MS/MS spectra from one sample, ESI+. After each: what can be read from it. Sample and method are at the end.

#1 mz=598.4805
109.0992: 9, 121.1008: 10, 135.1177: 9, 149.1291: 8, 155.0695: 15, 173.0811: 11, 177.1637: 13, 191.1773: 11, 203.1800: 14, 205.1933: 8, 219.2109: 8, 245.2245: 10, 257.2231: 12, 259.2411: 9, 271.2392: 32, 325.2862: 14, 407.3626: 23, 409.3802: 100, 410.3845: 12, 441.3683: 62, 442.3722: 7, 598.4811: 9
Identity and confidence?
C38H64NO4+; most likely C38H60O4 as [M+NH4]+. No structure assigned. Confidence 0.90. RT 18.1 min.
Annotated peaks: 598.4811 C38H64NO4+ (precursor); 441.3683 C30H49O2+ (C8H15NO2 lost); 409.3802 C30H49+ (C8H15NO4 lost); 407.3626 C30H47+ (C8H17NO4 lost); 325.2862 C24H37+; 271.2392 C20H31+; 259.2411 C19H31+; 257.2231 C19H29+; 245.2245 C18H29+; 219.2109 C16H27+; 205.1933 C15H25+; 177.1637 C13H21+; 173.0811 C8H13O4+; 155.0695 C8H11O3+; 109.0992 C8H13+

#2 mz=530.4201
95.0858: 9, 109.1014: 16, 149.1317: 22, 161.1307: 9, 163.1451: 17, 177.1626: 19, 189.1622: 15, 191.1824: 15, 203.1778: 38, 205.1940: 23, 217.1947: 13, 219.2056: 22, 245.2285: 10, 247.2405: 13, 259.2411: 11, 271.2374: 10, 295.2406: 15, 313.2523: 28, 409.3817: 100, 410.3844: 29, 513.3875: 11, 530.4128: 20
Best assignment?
C33H56NO4+; most likely C33H52O4 as [M+NH4]+. No structure assigned. Class: Prenol lipids. Confidence 0.90. RT 18.1 min.
Annotated peaks: 513.3875 C33H53O4+ (NH3 lost); 409.3817 C30H49+ (C3H7NO4 lost); 313.2523 C22H33O+; 295.2406 C22H31+; 259.2411 C19H31+; 247.2405 C18H31+; 245.2285 C18H29+; 217.1947 C16H25+; 205.1940 C15H25+; 177.1626 C13H21+; 109.1014 C8H13+; 95.0858 C7H11+

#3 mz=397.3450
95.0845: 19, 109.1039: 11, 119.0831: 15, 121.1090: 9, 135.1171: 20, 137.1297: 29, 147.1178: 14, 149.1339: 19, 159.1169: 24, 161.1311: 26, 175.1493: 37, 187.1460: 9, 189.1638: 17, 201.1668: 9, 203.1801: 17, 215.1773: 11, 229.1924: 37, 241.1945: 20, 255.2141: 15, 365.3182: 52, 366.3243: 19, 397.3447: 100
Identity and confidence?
The ion is C28H45O+. Class: Steroids and steroid derivatives. Confidence 0.92. RT 18.1 min.
Annotated peaks: 397.3447 C28H45O+ (precursor); 365.3182 C27H41+ (CH4O lost); 241.1945 C18H25+ (C10H20O lost); 229.1924 C17H25+ (C11H20O lost); 215.1773 C16H23+ (C12H22O lost); 187.1460 C14H19+; 175.1493 C13H19+; 159.1169 C12H15+; 147.1178 C11H15+; 95.0845 C7H11+

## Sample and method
Source given for the study: eudicotyledons
Acquired on: Maxis II q-TOF
Study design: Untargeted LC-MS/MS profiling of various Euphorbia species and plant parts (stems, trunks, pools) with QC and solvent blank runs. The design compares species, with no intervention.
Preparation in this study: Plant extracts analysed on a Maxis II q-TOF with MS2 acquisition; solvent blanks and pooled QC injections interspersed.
Dataset: Various plant parts
Keywords: Euphorbia, LC-MS
